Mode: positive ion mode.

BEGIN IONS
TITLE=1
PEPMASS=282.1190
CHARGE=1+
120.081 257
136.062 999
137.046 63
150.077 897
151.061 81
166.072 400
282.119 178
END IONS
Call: Ion formula C11H16N5O4+; adduct and structure open. Class: Purine nucleosides. tR 28 s.
Fragment ions: 120.081: C8H10N+; 136.062: C5H6N5+; 137.046: C5H5N4O+; 150.077: C6H8N5+; 151.061: C6H7N4O+; 166.072: C6H8N5O+; 282.119: precursor

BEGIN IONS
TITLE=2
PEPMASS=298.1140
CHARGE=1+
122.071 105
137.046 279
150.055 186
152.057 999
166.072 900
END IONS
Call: Ion formula probably C11H16N5O5+. tR 28 s.
Fragment ions: 122.071: C6H8N3+; 137.046: C5H5N4O+; 150.055: C8H8NO2+; 152.057: C5H6N5O+; 166.072: C6H8N5O+

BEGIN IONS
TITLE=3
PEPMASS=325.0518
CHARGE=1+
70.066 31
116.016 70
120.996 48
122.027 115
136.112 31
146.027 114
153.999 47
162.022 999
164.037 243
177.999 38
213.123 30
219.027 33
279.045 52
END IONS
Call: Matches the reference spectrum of N,N'-Diacetyl-L-cystine. Formula C10H16N2O6S2, ion [M+H]+, structure CC(=O)NC(CSSCC(NC(C)=O)C(=O)O)C(=O)O. Class: Carboxylic acids and derivatives. tR 36 s.
Fragment ions: 116.016: C4H6NOS+; 120.996: C3H5O3S+; 122.027: C3H8NO2S+; 146.027: C5H8NO2S+; 153.999: C3H8NO2S2+; 162.022: C5H8NO3S+ (*SCC(NC(C)=O)C(=O)O); 164.037: C5H10NO3S+ (*SCC(NC(C)=O)C(=O)O); 177.999: C5H8NO2S2+

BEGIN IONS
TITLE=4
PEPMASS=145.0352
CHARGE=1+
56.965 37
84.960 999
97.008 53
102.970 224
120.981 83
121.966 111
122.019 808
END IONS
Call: Unknown. tR 69 s.

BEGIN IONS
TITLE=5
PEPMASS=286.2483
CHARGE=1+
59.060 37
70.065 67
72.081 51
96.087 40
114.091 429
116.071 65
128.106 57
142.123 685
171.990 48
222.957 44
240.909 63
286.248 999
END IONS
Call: Ion formula C15H32N3O2+; adduct and structure open. tR 128 s.
Fragment ions: 59.060: C2H7N2+; 70.065: C4H8N+; 72.081: C4H10N+; 114.091: C6H12NO+; 116.071: C5H10NO2+; 128.106: C7H14NO+; 142.123: C8H16NO+; 286.248: precursor

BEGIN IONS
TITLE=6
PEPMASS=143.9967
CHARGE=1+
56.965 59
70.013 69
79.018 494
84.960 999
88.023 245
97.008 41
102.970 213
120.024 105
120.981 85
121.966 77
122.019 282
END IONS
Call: Not annotated. tR 134 s.

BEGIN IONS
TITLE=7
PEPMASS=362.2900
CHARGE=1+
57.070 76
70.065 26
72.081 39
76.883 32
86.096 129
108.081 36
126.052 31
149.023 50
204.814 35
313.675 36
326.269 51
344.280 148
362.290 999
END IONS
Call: Ion C19H40NO5+, likely [M+H]+ of C19H39NO5; structure open. tR 137 s.
Fragment ions: 57.070: C4H9+; 70.065: C4H8N+; 72.081: C4H10N+; 86.096: C5H12N+; 108.081: C7H10N+; 326.269: C19H36NO3+ (2 H2O lost); 344.280: C19H38NO4+ (H2O lost); 362.290: precursor

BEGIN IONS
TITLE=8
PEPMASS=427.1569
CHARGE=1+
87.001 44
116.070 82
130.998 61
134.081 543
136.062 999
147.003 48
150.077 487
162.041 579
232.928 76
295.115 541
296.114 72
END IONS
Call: Ion C16H23N6O8+, likely [M+H]+ of C16H22N6O8; structure open. Class: Purine nucleosides. tR 143 s.
Fragment ions: 116.070: C5H10NO2+; 130.998: C4H3O5+; 134.081: C5H12NO3+; 136.062: C5H6N5+; 147.003: C3H3N2O5+; 150.077: C6H8N5+; 162.041: C6H4N5O+; 295.115: C11H15N6O4+; 296.114: C15H14N5O2+
Possible structures for C16H22N6O8 [M+H]+ (probability): COC(=O)C(NC(=O)Nc1ncnc2c1ncn2C1OC(CO)C(O)C1O)C(C)O (in silico), p=0.15; CCC(O)C(NC(=O)Nc1ncnc2c1ncn2C1OC(CO)C(O)C1O)C(=O)O, p=0.06; CC(O)C(C(=O)O)N(C)C(=O)Nc1ncnc2c1ncn2C1OC(CO)C(O)C1O (in silico), p=0.03; other, p=0.76

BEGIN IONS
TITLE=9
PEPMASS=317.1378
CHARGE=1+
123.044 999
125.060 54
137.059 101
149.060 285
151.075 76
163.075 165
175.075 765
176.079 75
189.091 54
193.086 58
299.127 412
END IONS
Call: Ion formula C18H21O5+; adduct and structure open. tR 152 s.
Fragment ions: 123.044: C7H7O2+; 125.060: C7H9O2+; 137.059: C8H9O2+; 149.060: C9H9O2+; 151.075: C9H11O2+; 163.075: C10H11O2+; 175.075: C11H11O2+; 189.091: C12H13O2+; 193.086: C11H13O3+; 299.127: C18H19O4+ (H2O lost)

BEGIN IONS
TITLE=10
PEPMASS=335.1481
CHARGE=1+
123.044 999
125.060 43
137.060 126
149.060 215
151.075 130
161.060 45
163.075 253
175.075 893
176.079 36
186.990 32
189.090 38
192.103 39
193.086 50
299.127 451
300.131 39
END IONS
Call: Ion C18H23O6+, likely [M+H]+ of C18H22O6; structure open. tR 153 s.
Fragment ions: 123.044: C7H7O2+; 125.060: C7H9O2+; 137.060: C8H9O2+; 149.060: C9H9O2+; 151.075: C9H11O2+; 161.060: C10H9O2+; 163.075: C10H11O2+; 175.075: C11H11O2+; 193.086: C11H13O3+; 299.127: C18H19O4+ (2 H2O lost)

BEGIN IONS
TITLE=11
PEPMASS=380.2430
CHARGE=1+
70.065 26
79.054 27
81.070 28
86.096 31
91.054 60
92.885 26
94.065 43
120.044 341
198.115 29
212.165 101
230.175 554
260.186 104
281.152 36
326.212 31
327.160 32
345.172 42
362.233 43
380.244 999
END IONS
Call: Ion formula C21H34NO5+; adduct and structure open. tR 171 s.
Fragment ions: 70.065: C4H8N+; 79.054: C6H7+; 81.070: C6H9+; 86.096: C5H12N+; 91.054: C7H7+; 94.065: C6H8N+; 120.044: C7H6NO+; 212.165: C12H22NO2+; 230.175: C12H24NO3+; 260.186: C13H26NO4+; 326.212: C21H28NO2+ (3 H2O lost); 362.233: C21H32NO4+ (H2O lost); 380.244: precursor

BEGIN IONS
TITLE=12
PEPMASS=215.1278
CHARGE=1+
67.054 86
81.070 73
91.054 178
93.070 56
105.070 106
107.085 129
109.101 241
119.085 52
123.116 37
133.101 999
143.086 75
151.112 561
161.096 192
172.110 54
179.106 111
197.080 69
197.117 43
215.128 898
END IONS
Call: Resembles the [M+H]+ spectrum of Dodecanedioic acid (O=C(O)CCCCCCCCCCC(=O)O, m/z 231.1591); the precursor differs by -CH4. Likely C11H18O4, observed as [M+H]+. The formula is firmer than the structure. tR 177 s.
Fragment ions: 67.054: C5H7+; 81.070: C6H9+; 91.054: C7H7+; 93.070: C7H9+; 105.070: C8H9+; 107.085: C8H11+; 109.101: C8H13+; 119.085: C9H11+ (C2H8O4 lost); 123.116: C9H15+ (C2H4O4 lost); 133.101: C10H13+ (CH6O4 lost); 143.086: C11H11+ (H8O4 lost); 151.112: C10H15O+ (CH2O2 + H2O lost); 161.096: C11H13O+ (3 H2O lost); 179.106: C11H15O2+ (2 H2O lost); 197.117: C11H17O3+ (H2O lost); 215.128: precursor

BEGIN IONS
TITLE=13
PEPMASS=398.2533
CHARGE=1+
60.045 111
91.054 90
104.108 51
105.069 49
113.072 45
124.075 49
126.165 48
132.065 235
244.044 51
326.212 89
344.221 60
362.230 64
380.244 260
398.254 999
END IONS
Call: Ion C21H36NO6+, likely [M+H]+ of C21H35NO6; structure open. tR 179 s.
Fragment ions: 60.045: C2H6NO+; 91.054: C7H7+; 105.069: C8H9+; 124.075: C7H10NO+; 132.065: C5H10NO3+; 326.212: C21H28NO2+ (H8O4 lost); 344.221: C21H30NO3+ (3 H2O lost); 380.244: C21H34NO5+ (H2O lost); 398.254: precursor
Possible structures for C21H35NO6 [M+H]+ (probability): OCC1NC(C(O)CCCCCCC(O)C(O)Cc2ccccc2)C(O)C1O (in silico), p=0.12; OCC1NC(C(O)CCCCCCCC(O)C(O)c2ccccc2)C(O)C1O (in silico), p=0.04; OCC1NC(C(O)C(O)CCCCCC(O)CCc2ccccc2)C(O)C1O (in silico), p=0.03; other, p=0.81

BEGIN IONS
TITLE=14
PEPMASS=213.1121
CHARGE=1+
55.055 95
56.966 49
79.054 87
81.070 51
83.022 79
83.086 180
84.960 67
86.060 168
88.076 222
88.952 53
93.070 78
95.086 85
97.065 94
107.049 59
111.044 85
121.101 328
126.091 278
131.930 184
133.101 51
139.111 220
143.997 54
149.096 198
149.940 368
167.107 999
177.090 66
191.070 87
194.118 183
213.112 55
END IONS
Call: Ion C11H17O4+, likely [M+H]+ of C11H16O4; structure open. tR 185 s.
Fragment ions: 55.055: C4H7+; 79.054: C6H7+; 81.070: C6H9+; 83.086: C6H11+; 93.070: C7H9+; 95.086: C7H11+; 97.065: C6H9O+; 107.049: C7H7O+; 111.044: C6H7O2+; 121.101: C9H13+ (C2H4O4 lost); 133.101: C10H13+ (CH4O4 lost); 139.111: C9H15O+ (C2H2O3 lost); 149.096: C10H13O+ (CH2O2 + H2O lost); 167.107: C10H15O2+ (CH2O2 lost); 177.090: C11H13O2+ (2 H2O lost); 213.112: precursor
Possible structures for C11H16O4 [M+H]+ (probability): 4-pentyl-3,3a,4,6a-tetrahydrofuro[2,3-c]furan-2,6-dione, CCCCCC1OC(=O)C2OC(=O)CC12, p=0.05; Methylenolactocin, C=C1C(=O)OC(CCCCC)C1C(=O)O, p=0.04; CC1(C)C2CCC1(C)C(C(=O)O)OC2=O, p=0.03; other, p=0.88

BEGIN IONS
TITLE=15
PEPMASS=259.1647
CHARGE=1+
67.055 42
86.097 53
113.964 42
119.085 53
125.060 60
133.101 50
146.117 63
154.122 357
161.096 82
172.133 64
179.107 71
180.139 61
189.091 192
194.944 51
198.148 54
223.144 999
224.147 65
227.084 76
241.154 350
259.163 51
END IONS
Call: Ion formula C12H23N2O4+; adduct and structure open. tR 187 s.
Fragment ions: 67.055: C5H7+; 86.097: C5H12N+; 119.085: C9H11+; 125.060: C7H9O2+; 133.101: C10H13+; 146.117: C7H16NO2+; 154.122: C9H16NO+; 161.096: C11H13O+ (CH10N2O3 lost); 172.133: C9H18NO2+ (C3H5NO2 lost); 179.107: C11H15O2+ (CH8N2O2 lost); 223.144: C12H19N2O2+ (2 H2O lost); 241.154: C12H21N2O3+ (H2O lost); 259.163: precursor

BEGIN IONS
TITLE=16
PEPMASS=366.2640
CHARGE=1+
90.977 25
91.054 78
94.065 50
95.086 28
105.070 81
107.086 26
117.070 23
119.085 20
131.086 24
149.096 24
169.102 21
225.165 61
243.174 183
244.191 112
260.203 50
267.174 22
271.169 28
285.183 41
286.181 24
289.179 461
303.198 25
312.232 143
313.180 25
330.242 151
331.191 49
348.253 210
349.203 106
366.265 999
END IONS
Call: Ion C21H36NO4+, likely [M+H]+ of C21H35NO4; structure open. tR 193 s.
Fragment ions: 91.054: C7H7+; 94.065: C6H8N+; 95.086: C7H11+; 105.070: C8H9+; 107.086: C8H11+; 117.070: C9H9+; 119.085: C9H11+; 131.086: C10H11+; 149.096: C10H13O+; 169.102: C13H13+; 244.191: C13H26NO3+; 267.174: C19H23O+ (C2H13NO3 lost); 271.169: C18H23O2+ (C3H13NO2 lost); 286.181: C18H24NO2+ (C3H12O2 lost); 289.179: C18H25O3+ (C3H11NO lost); 312.232: C21H30NO+ (3 H2O lost); 330.242: C21H32NO2+ (2 H2O lost); 348.253: C21H34NO3+ (H2O lost); 366.265: precursor

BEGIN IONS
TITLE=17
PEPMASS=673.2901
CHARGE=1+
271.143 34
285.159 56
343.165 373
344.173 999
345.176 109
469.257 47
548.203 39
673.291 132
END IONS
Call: No annotation. tR 205 s.

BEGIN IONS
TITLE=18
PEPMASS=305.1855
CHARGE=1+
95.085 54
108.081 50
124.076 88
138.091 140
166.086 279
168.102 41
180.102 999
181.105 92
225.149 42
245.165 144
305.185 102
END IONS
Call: Ion formula C17H25N2O3+; adduct and structure open. tR 208 s.
Fragment ions: 95.085: C7H11+; 108.081: C7H10N+; 124.076: C7H10NO+; 138.091: C8H12NO+; 166.086: C9H12NO2+; 168.102: C9H14NO2+; 180.102: C10H14NO2+; 225.149: C13H21O3+ (C4H4N2 lost); 245.165: C15H21N2O+ (C2H4O2 lost); 305.185: precursor

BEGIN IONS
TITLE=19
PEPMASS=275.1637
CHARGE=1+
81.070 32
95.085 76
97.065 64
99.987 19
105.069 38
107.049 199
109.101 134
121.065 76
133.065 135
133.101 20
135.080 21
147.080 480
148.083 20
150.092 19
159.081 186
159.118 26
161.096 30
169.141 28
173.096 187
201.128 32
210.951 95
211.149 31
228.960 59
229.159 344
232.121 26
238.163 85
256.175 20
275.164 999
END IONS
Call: Ion formula C17H23O3+; adduct and structure open. Class: Prenol lipids. tR 208 s.
Fragment ions: 81.070: C6H9+; 95.085: C7H11+; 97.065: C6H9O+; 105.069: C8H9+; 107.049: C7H7O+; 109.101: C8H13+; 121.065: C8H9O+; 133.065: C9H9O+; 133.101: C10H13+; 135.080: C9H11O+; 147.080: C10H11O+; 159.081: C11H11O+; 159.118: C12H15+; 161.096: C11H13O+; 173.096: C12H13O+; 201.128: C14H17O+ (C3H6O2 lost); 211.149: C16H19+ (CH2O2 + H2O lost); 229.159: C16H21O+ (CH2O2 lost); 275.164: precursor

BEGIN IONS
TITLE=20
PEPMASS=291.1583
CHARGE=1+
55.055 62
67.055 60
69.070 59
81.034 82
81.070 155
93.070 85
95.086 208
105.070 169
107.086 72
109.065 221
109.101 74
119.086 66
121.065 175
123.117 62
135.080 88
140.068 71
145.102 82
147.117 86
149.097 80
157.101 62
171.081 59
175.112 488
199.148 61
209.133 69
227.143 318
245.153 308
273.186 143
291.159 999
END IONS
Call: Ion formula probably C17H23O4+. tR 210 s.
Fragment ions: 55.055: C4H7+; 67.055: C5H7+; 69.070: C5H9+; 81.034: C5H5O+; 81.070: C6H9+; 93.070: C7H9+; 95.086: C7H11+; 105.070: C8H9+; 107.086: C8H11+; 109.065: C7H9O+; 109.101: C8H13+; 119.086: C9H11+; 121.065: C8H9O+; 123.117: C9H15+; 135.080: C9H11O+; 145.102: C11H13+; 147.117: C11H15+; 149.097: C10H13O+; 157.101: C12H13+; 171.081: C12H11O+; 175.112: C12H15O+; 199.148: C15H19+ (C2H4O4 lost); 209.133: C16H17+ (CH6O4 lost); 227.143: C16H19O+ (CH2O2 + H2O lost); 245.153: C16H21O2+ (CH2O2 lost); 291.159: precursor

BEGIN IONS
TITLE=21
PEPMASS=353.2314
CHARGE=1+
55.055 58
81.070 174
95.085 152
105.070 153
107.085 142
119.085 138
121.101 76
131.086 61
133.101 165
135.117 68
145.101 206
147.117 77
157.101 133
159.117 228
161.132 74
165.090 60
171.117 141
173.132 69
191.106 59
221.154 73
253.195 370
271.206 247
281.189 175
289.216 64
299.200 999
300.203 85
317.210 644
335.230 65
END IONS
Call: Ion C20H33O5+, likely [M+H]+ of C20H32O5; structure open. tR 212 s.
Fragment ions: 55.055: C4H7+; 81.070: C6H9+; 95.085: C7H11+; 105.070: C8H9+; 107.085: C8H11+; 119.085: C9H11+; 121.101: C9H13+; 131.086: C10H11+; 133.101: C10H13+; 135.117: C10H15+; 145.101: C11H13+; 147.117: C11H15+; 157.101: C12H13+; 159.117: C12H15+; 161.132: C12H17+; 165.090: C10H13O2+; 171.117: C13H15+; 173.132: C13H17+; 191.106: C12H15O2+; 221.154: C14H21O2+; 253.195: C19H25+; 271.206: C19H27O+ (CH6O4 lost); 281.189: C20H25O+ (H8O4 lost); 289.216: C19H29O2+ (CH2O2 + H2O lost); 299.200: C20H27O2+ (3 H2O lost)

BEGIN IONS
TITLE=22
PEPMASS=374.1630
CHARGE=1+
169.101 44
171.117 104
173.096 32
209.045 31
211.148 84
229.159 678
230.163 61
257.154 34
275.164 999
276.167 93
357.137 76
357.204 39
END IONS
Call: Ion C17H28NO6S+, likely [M+NH4]+ of C17H24O6S; structure open. tR 215 s.
Fragment ions: 169.101: C13H13+; 171.117: C13H15+; 211.148: C16H19+; 229.159: C16H21O+; 275.164: C17H23O3+ (H5NO3S lost); 357.137: C17H25O6S+ (NH3 lost)

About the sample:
Species: Mus musculus
Instrument: Q Exactive
Preparation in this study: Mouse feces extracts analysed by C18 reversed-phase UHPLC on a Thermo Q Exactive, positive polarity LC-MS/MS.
Sample metadata: genotype: wild type; material: feces; medium: high-fat diet
Data set: SEED - Fpr1
Keywords: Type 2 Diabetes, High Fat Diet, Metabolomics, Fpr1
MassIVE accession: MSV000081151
